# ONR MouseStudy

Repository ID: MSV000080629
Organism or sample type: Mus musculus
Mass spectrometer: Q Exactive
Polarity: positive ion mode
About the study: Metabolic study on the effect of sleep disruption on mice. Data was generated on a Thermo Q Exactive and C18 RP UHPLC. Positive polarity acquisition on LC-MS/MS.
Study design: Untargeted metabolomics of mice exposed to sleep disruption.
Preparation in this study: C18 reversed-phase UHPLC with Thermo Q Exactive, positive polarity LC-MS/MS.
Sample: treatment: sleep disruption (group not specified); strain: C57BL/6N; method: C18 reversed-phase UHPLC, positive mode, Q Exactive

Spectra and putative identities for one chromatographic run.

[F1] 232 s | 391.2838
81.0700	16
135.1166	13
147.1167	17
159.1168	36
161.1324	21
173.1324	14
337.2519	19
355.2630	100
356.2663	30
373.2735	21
cholic acid, CC(CCC(=O)O)C1CCC2C3C(O)CC4CC(O)CCC4(C)C3CC(O)C12C or a close isomer (C24H40O5, [M+H-H2O]+). Likely class: Steroids and steroid derivatives.
Annotated peaks: 81.0700: C6H9+ | 135.1166: C10H15+ | 147.1167: C11H15+ | 159.1168: C12H15+ | 161.1324: C12H17+ | 173.1324: C13H17+ | 337.2519: C24H33O+ (3 H2O lost) | 355.2630: C24H35O2+ (2 H2O lost) | 373.2735: C24H37O3+ (H2O lost)
Ranked candidates: 0.16 3alpha,12alpha-Dihydroxy-5beta-chol-8-en-24-oic Acid, CC(CCC(=O)O)C1CCC2C3=C(CC(O)C21C)C1(C)CCC(O)CC1CC3 as [M+H]+ | 0.10 cholic acid, CC(CCC(=O)O)C1CCC2C3C(O)CC4CC(O)CCC4(C)C3CC(O)C12C as [M+H-H2O]+ | 0.03 avicholic acid, CC(CCC(=O)O)C1C(O)CC2C3C(O)CC4CC(O)CCC4(C)C3CCC21C as [M+H-H2O]+ | 0.71 not listed

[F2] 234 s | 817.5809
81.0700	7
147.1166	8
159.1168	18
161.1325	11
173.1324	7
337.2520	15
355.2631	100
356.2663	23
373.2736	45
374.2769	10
Ion formula C48H81O10+; adduct and structure open. Likely class: Steroids and steroid derivatives.
Annotated peaks: 81.0700: C6H9+ | 147.1166: C11H15+ | 159.1168: C12H15+ | 161.1325: C12H17+ | 173.1324: C13H17+ | 337.2520: C24H33O+ | 355.2631: C24H35O2+ | 373.2736: C24H37O3+
Ranked candidates for C24H40O5 [2M+H]+: 0.30 Muricholic acid, CC(CCC(=O)O)C1CCC2C3C(O)C(O)C4CC(O)CCC4(C)C3CCC12C | 0.70 not listed

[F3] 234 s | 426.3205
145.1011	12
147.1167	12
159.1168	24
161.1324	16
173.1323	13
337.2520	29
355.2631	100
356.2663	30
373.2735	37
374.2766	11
Level 3: C24H40O5 | [M+NH4]+ | cholic acid or isomer | CC(CCC(=O)O)C1CCC2C3C(O)CC4CC(O)CCC4(C)C3CC(O)C12C. (Steroids and steroid derivatives).
Annotated peaks: 145.1011: C11H13+ | 147.1167: C11H15+ | 159.1168: C12H15+ | 161.1324: C12H17+ | 173.1323: C13H17+ | 337.2520: C24H33O+ (H11NO4 lost) | 355.2631: C24H35O2+ (H9NO3 lost) | 373.2735: C24H37O3+ (2 H2O + NH3 lost)

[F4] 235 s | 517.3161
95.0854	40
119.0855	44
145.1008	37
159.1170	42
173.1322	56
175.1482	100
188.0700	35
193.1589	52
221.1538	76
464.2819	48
Level 3: related to the [M+H]+ ion of ilexgeninA, CC1CCC2(C(=O)O)CCC3(C)C(=CCC4C5(C)CCC(O)C(C)(C(=O)O)C5CCC43C)C2C1(C)O, with +O -H2 (+13.9793 Da). Likely C30H44O7, observed as [M+H]+. The scaffold is a hypothesis.
Annotated peaks: 95.0854: C7H11+ | 119.0855: C9H11+ | 145.1008: C11H13+ | 159.1170: C12H15+ | 173.1322: C13H17+ | 175.1482: C13H19+ | 193.1589: C13H21O+ | 221.1538: C14H21O2+

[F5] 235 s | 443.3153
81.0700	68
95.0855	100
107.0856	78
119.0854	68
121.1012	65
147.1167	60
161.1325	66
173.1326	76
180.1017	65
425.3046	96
Ion formula C28H43O4+; adduct and structure open.
Annotated peaks: 81.0700: C6H9+ | 95.0855: C7H11+ | 107.0856: C8H11+ | 119.0854: C9H11+ | 147.1167: C11H15+ | 161.1325: C12H17+ | 173.1326: C13H17+ | 425.3046: C28H41O3+ (H2O lost)

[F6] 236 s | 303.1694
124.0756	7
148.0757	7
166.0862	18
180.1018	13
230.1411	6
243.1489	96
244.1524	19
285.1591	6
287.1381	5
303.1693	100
Ion formula C17H23N2O3+; adduct and structure open. Likely class: Tetrapyrroles and derivatives.
Annotated peaks: 124.0756: C7H10NO+ | 148.0757: C9H10NO+ | 166.0862: C9H12NO2+ | 180.1018: C10H14NO2+ | 243.1489: C15H19N2O+ (C2H4O2 lost) | 285.1591: C17H21N2O2+ (H2O lost) | 287.1381: C16H19N2O3+ (CH4 lost) | 303.1693: precursor

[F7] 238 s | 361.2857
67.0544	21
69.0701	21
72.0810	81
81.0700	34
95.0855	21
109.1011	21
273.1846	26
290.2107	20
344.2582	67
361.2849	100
Ion formula C22H37N2O2+; adduct and structure open.
Annotated peaks: 67.0544: C5H7+ | 69.0701: C5H9+ | 72.0810: C4H10N+ | 81.0700: C6H9+ | 95.0855: C7H11+ | 109.1011: C8H13+ | 273.1846: C18H25O2+ (C4H12N2 lost) | 290.2107: C18H28NO2+ (C4H9N lost) | 344.2582: C22H34NO2+ (NH3 lost) | 361.2849: precursor

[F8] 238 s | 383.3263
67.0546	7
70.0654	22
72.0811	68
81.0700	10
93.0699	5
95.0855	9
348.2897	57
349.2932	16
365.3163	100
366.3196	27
Ion C22H43N2O3+, likely [M+H]+ of C22H42N2O3; structure open.
Annotated peaks: 67.0546: C5H7+ | 70.0654: C4H8N+ | 72.0811: C4H10N+ | 81.0700: C6H9+ | 93.0699: C7H9+ | 95.0855: C7H11+ | 348.2897: C22H38NO2+ (H2O + NH3 lost) | 365.3163: C22H41N2O2+ (H2O lost)

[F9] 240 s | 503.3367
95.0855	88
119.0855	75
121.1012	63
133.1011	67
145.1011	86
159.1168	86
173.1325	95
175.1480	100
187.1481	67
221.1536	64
Tentative: ilexgeninA (C30H46O6, [M+H]+), CC1CCC2(C(=O)O)CCC3(C)C(=CCC4C5(C)CCC(O)C(C)(C(=O)O)C5CCC43C)C2C1(C)O, or a close isomer. Class: Lipids and lipid-like molecules / Prenol lipids.
Annotated peaks: 95.0855: C7H11+ | 119.0855: C9H11+ | 133.1011: C10H13+ | 145.1011: C11H13+ | 159.1168: C12H15+ | 173.1325: C13H17+ | 175.1480: C13H19+ | 187.1481: C14H19+ | 221.1536: C14H21O2+

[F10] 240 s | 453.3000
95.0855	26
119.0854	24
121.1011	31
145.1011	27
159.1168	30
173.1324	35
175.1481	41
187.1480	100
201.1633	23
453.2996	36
Ion formula C29H41O4+; adduct and structure open.
Annotated peaks: 95.0855: C7H11+ | 119.0854: C9H11+ | 145.1011: C11H13+ | 159.1168: C12H15+ | 173.1324: C13H17+ | 175.1481: C13H19+ | 187.1480: C14H19+ | 201.1633: C15H21+ | 453.2996: precursor

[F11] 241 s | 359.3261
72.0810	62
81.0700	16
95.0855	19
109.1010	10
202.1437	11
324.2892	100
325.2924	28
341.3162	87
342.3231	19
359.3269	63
Ion C20H43N2O3+, likely [M+H]+ of C20H42N2O3; structure open.
Annotated peaks: 72.0810: C4H10N+ | 81.0700: C6H9+ | 95.0855: C7H11+ | 109.1010: C8H13+ | 202.1437: C10H20NO3+ | 324.2892: C20H38NO2+ (H2O + NH3 lost) | 341.3162: C20H41N2O2+ (H2O lost) | 359.3269: precursor
Ranked candidates for C20H42N2O3 [M+H]+: 0.09 NCCCCNC(=O)CCCCCCCCC(O)CCCCCCO (in silico) | 0.07 NCCCCNC(=O)CCCCCCCC(O)CCCCCCCO (in silico) | 0.84 not listed

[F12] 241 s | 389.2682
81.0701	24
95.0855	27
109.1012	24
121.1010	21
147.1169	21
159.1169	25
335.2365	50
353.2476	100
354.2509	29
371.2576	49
Ion formula C24H37O4+; adduct and structure open. Likely class: Steroids and steroid derivatives.
Annotated peaks: 81.0701: C6H9+ | 95.0855: C7H11+ | 109.1012: C8H13+ | 147.1169: C11H15+ | 159.1169: C12H15+ | 335.2365: C24H31O+ (3 H2O lost) | 353.2476: C24H33O2+ (2 H2O lost) | 371.2576: C24H35O3+ (H2O lost)

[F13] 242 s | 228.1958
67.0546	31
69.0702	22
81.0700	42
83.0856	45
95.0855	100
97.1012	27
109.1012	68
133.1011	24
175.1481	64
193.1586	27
Ion formula C13H26NO2+; adduct and structure open. Likely class: Fatty Acyls.
Annotated peaks: 67.0546: C5H7+ | 69.0702: C5H9+ | 81.0700: C6H9+ | 83.0856: C6H11+ | 95.0855: C7H11+ | 97.1012: C7H13+ | 109.1012: C8H13+ | 133.1011: C10H13+ (C3H13NO2 lost) | 175.1481: C13H19+ (2 H2O + NH3 lost) | 193.1586: C13H21O+ (H2O + NH3 lost)

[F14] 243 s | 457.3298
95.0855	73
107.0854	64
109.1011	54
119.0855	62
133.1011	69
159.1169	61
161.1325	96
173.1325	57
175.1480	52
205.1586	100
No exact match. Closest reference: 3-Hydroxy-11-ursen-28,13-olide, CC1CCC23CCC4(C)C5(C)CCC6C(C)(C)C(O)CCC6(C)C5C=CC4(OC2=O)C3C1C ([M+H]+ 455.3520), shifted by +1.9793 (+O -CH2). That gives C29H44O4 ([M+H]+). The scaffold is a hypothesis.
Annotated peaks: 95.0855: C7H11+ | 107.0854: C8H11+ | 109.1011: C8H13+ | 119.0855: C9H11+ | 133.1011: C10H13+ | 159.1169: C12H15+ | 161.1325: C12H17+ | 173.1325: C13H17+ | 175.1480: C13H19+ | 205.1586: C14H21O+

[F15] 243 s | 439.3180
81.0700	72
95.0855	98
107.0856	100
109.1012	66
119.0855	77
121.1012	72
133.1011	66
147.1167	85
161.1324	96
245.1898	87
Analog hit: 3-Hydroxy-11-ursen-28,13-olide | CC1CCC23CCC4(C)C5(C)CCC6C(C)(C)C(O)CCC6(C)C5C=CC4(OC2=O)C3C1C | [M+H-H2O]+ | delta +1.9793 | +O -CH2. Ion formula C29H43O3+. The formula is firmer than the structure.
Annotated peaks: 81.0700: C6H9+ | 95.0855: C7H11+ | 107.0856: C8H11+ | 109.1012: C8H13+ | 119.0855: C9H11+ | 133.1011: C10H13+ | 147.1167: C11H15+ | 161.1324: C12H17+ | 245.1898: C17H25O+

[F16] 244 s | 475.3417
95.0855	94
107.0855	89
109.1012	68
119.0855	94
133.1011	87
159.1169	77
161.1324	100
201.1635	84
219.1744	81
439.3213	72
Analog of ilexgeninA (CC1CCC2(C(=O)O)CCC3(C)C(=CCC4C5(C)CCC(O)C(C)(C(=O)O)C5CCC43C)C2C1(C)O); mass difference -27.9949, -CO. Likely C29H46O5, observed as [M+H]+. The link is tentative.
Annotated peaks: 95.0855: C7H11+ | 107.0855: C8H11+ | 109.1012: C8H13+ | 119.0855: C9H11+ | 133.1011: C10H13+ | 159.1169: C12H15+ | 161.1324: C12H17+ | 201.1635: C15H21+ | 219.1744: C15H23O+ | 439.3213: C29H43O3+ (2 H2O lost)

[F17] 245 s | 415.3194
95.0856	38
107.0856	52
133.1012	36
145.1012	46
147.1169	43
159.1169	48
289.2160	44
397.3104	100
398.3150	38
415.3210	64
Ion formula C27H43O3+; adduct and structure open. Likely class: Steroids and steroid derivatives.
Annotated peaks: 95.0856: C7H11+ | 107.0856: C8H11+ | 133.1012: C10H13+ | 145.1012: C11H13+ | 147.1169: C11H15+ | 159.1169: C12H15+ | 289.2160: C19H29O2+ | 397.3104: C27H41O2+ (H2O lost) | 415.3210: precursor

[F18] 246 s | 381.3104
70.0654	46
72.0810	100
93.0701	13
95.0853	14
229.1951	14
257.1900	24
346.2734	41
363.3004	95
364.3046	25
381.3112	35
Ion formula C22H41N2O3+; adduct and structure open.
Annotated peaks: 70.0654: C4H8N+ | 72.0810: C4H10N+ | 93.0701: C7H9+ | 95.0853: C7H11+ | 346.2734: C22H36NO2+ (H2O + NH3 lost) | 363.3004: C22H39N2O2+ (H2O lost) | 381.3112: precursor

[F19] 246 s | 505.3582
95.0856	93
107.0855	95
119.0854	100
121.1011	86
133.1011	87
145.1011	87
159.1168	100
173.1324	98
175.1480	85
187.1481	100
Best formula C33H45FN2O as [M+H]+; not identified further.
Annotated peaks: 95.0856: C7H11+ | 107.0855: C8H11+ | 119.0854: C9H11+ | 133.1011: C10H13+ | 145.1011: C11H13+ | 159.1168: C12H15+ | 173.1324: C13H17+ | 175.1480: C13H19+ | 187.1481: C14H19+

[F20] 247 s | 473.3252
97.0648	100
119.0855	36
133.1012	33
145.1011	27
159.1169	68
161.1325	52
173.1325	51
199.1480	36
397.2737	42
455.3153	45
Ion formula C29H45O5+; adduct and structure open.
Annotated peaks: 97.0648: C6H9O+ | 119.0855: C9H11+ | 133.1012: C10H13+ | 145.1011: C11H13+ | 159.1169: C12H15+ | 161.1325: C12H17+ | 173.1325: C13H17+ | 199.1480: C15H19+ | 397.2737: C26H37O3+ (C3H8O2 lost) | 455.3153: C29H43O4+ (H2O lost)

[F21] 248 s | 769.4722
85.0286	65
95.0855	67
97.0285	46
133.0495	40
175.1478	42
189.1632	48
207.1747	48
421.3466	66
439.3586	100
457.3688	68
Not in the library, but it fragments like Cauloside C (CC1(C)CCC2(C(=O)O)CCC3(C)C(=CCC4C5(C)CCC(OC6OCC(O)C(O)C6OC6OC(CO)C(O)C(O)C6O)C(C)(CO)C5CCC43C)C2C1) offset by +2.0157 = +H2. That gives C41H68O13 ([M+H]+). The formula is firmer than the structure.
Annotated peaks: 85.0286: C4H5O2+ | 95.0855: C7H11+ | 97.0285: C5H5O2+ | 133.0495: C5H9O4+ | 175.1478: C13H19+ | 189.1632: C14H21+ | 207.1747: C14H23O+ | 439.3586: C30H47O2+ | 457.3688: C30H49O3+

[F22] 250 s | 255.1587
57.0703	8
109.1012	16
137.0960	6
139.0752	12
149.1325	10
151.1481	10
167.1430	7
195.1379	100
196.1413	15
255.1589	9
Ion C14H23O4+, likely [M+H]+ of C14H22O4; structure open.
Annotated peaks: 57.0703: C4H9+ | 109.1012: C8H13+ | 137.0960: C9H13O+ | 139.0752: C8H11O2+ | 149.1325: C11H17+ | 151.1481: C11H19+ | 167.1430: C11H19O+ (C3H4O3 lost) | 195.1379: C12H19O2+ (C2H4O2 lost) | 255.1589: precursor

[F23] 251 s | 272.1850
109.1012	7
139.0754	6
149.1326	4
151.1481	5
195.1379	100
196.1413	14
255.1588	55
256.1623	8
Ion formula C14H26NO4+; adduct and structure open.
Annotated peaks: 109.1012: C8H13+ | 139.0754: C8H11O2+ | 149.1326: C11H17+ | 151.1481: C11H19+ | 195.1379: C12H19O2+ (C2H7NO2 lost) | 255.1588: C14H23O4+ (NH3 lost)

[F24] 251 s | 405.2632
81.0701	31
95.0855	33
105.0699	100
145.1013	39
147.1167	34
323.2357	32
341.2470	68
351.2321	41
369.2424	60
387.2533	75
Ion formula C24H37O5+; adduct and structure open. Likely class: Steroids and steroid derivatives.
Annotated peaks: 81.0701: C6H9+ | 95.0855: C7H11+ | 105.0699: C8H9+ | 145.1013: C11H13+ | 147.1167: C11H15+ | 323.2357: C23H31O+ (CH6O4 lost) | 341.2470: C23H33O2+ (CH2O2 + H2O lost) | 351.2321: C24H31O2+ (3 H2O lost) | 369.2424: C24H33O3+ (2 H2O lost) | 387.2533: C24H35O4+ (H2O lost)

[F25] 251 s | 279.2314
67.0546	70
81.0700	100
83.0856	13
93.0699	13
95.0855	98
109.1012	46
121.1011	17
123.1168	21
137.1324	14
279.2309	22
Ion formula C18H31O2+; adduct and structure open. Likely class: Fatty Acyls.
Annotated peaks: 67.0546: C5H7+ | 81.0700: C6H9+ | 83.0856: C6H11+ | 93.0699: C7H9+ | 95.0855: C7H11+ | 109.1012: C8H13+ | 123.1168: C9H15+ | 137.1324: C10H17+ | 279.2309: precursor

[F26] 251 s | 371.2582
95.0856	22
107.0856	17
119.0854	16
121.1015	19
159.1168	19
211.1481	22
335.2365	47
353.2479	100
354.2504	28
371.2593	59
Ion formula C24H35O3+; adduct and structure open. Likely class: Steroids and steroid derivatives.
Annotated peaks: 95.0856: C7H11+ | 107.0856: C8H11+ | 119.0854: C9H11+ | 159.1168: C12H15+ | 211.1481: C16H19+ | 335.2365: C24H31O+ (2 H2O lost) | 353.2479: C24H33O2+ (H2O lost) | 371.2593: precursor

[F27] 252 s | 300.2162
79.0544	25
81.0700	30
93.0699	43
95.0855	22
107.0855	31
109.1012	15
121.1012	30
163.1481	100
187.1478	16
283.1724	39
Ion C16H30NO4+, likely [M+NH4]+ of C16H26O4; structure open.
Annotated peaks: 79.0544: C6H7+ | 81.0700: C6H9+ | 93.0699: C7H9+ | 95.0855: C7H11+ | 107.0855: C8H11+ | 109.1012: C8H13+ | 163.1481: C12H19+ | 187.1478: C14H19+

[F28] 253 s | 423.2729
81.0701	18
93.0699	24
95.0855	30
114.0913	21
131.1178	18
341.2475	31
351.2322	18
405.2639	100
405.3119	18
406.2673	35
Ion C24H39O6+, likely [M+H]+ of C24H38O6; structure open.
Annotated peaks: 81.0701: C6H9+ | 93.0699: C7H9+ | 95.0855: C7H11+ | 341.2475: C23H33O2+ (CH6O4 lost) | 351.2322: C24H31O2+ (H8O4 lost) | 405.2639: C24H37O5+ (H2O lost)

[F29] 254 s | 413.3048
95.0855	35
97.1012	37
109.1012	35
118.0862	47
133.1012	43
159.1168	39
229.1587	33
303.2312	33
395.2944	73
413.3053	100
Ion formula C27H41O3+; adduct and structure open. Likely class: Steroids and steroid derivatives.
Annotated peaks: 95.0855: C7H11+ | 97.1012: C7H13+ | 109.1012: C8H13+ | 133.1012: C10H13+ | 159.1168: C12H15+ | 229.1587: C16H21O+ | 303.2312: C20H31O2+ | 395.2944: C27H39O2+ (H2O lost) | 413.3053: precursor
Ranked candidates for C27H40O3 [M+H]+: 0.10 Calcipotriol, C=C1C(=CC=C2CCCC3(C)C2CCC3C(C)C=CC(O)C2CC2)CC(O)CC1O | 0.90 not listed

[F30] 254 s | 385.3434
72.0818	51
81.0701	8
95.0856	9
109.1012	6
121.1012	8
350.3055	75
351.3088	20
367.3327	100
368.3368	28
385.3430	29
Ion C22H45N2O3+, likely [M+H]+ of C22H44N2O3; structure open.
Annotated peaks: 81.0701: C6H9+ | 95.0856: C7H11+ | 109.1012: C8H13+ | 350.3055: C22H40NO2+ (H2O + NH3 lost) | 367.3327: C22H43N2O2+ (H2O lost) | 385.3430: precursor

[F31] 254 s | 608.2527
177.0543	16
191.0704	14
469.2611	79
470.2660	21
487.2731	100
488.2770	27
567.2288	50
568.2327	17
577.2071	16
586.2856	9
Not annotated.

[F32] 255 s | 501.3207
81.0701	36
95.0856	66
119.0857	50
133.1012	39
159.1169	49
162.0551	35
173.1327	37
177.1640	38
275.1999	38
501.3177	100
Precursor ion composition C30H45O6+; no structure assigned.
Annotated peaks: 81.0701: C6H9+ | 95.0856: C7H11+ | 119.0857: C9H11+ | 133.1012: C10H13+ | 159.1169: C12H15+ | 173.1327: C13H17+ | 177.1640: C13H21+ | 275.1999: C18H27O2+ | 501.3177: precursor

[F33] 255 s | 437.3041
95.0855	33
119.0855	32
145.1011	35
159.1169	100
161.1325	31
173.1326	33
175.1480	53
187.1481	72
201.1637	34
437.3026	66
Ion formula C29H41O3+; adduct and structure open.
Annotated peaks: 95.0855: C7H11+ | 119.0855: C9H11+ | 145.1011: C11H13+ | 159.1169: C12H15+ | 161.1325: C12H17+ | 173.1326: C13H17+ | 175.1480: C13H19+ | 187.1481: C14H19+ | 201.1637: C15H21+ | 437.3026: precursor

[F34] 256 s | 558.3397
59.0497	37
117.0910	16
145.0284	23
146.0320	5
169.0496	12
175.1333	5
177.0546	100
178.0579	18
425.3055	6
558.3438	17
Unassigned.

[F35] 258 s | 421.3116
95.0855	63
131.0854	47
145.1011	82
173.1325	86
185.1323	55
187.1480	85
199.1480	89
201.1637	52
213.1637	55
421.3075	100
Ion formula C29H41O2+; adduct and structure open.
Annotated peaks: 95.0855: C7H11+ | 131.0854: C10H11+ | 145.1011: C11H13+ | 173.1325: C13H17+ | 185.1323: C14H17+ | 187.1480: C14H19+ | 199.1480: C15H19+ | 201.1637: C15H21+ | 213.1637: C16H21+ | 421.3075: precursor

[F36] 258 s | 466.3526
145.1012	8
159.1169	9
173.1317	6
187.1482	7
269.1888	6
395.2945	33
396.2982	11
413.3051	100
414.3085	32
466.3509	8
Ion C27H48NO5+, likely [M+NH4]+ of C27H44O5; structure open. Likely class: Steroids and steroid derivatives.
Annotated peaks: 145.1012: C11H13+ | 159.1169: C12H15+ | 173.1317: C13H17+ | 187.1482: C14H19+ | 395.2945: C27H39O2+ (H9NO3 lost) | 413.3051: C27H41O3+ (2 H2O + NH3 lost) | 466.3509: precursor
Ranked candidates for C27H44O5 [M+NH4]+: 0.21 CC(=CCCC(C)C1CCC2C3C(O)CC4CC(O)CCC4(C)C3CC(O)C12C)C(=O)O | 0.07 C=CCC1C(O)C2C(CC(O)C3(C)C(C(C)CCC(=O)O)CCC23)C2(C)CCC(O)CC12 | 0.72 not listed

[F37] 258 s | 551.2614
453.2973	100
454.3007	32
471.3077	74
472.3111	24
Ion C27H44NaO8S+, likely [M+Na]+ of C27H44O8S; structure open. Likely class: Steroids and steroid derivatives.
Annotated peaks: 453.2973: C27H42NaO4+ (H2O4S lost) | 471.3077: C27H44NaO5+ (SO3 lost)

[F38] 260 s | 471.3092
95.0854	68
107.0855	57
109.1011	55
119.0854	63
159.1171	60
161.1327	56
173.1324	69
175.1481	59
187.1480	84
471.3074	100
Ion formula C27H44NaO5+; adduct and structure open. Likely class: Steroids and steroid derivatives. This ion alone may not settle the call.
Annotated peaks: 95.0854: C7H11+ | 107.0855: C8H11+ | 109.1011: C8H13+ | 119.0854: C9H11+ | 159.1171: C12H15+ | 161.1327: C12H17+ | 173.1324: C13H17+ | 175.1481: C13H19+ | 187.1480: C14H19+ | 471.3074: precursor
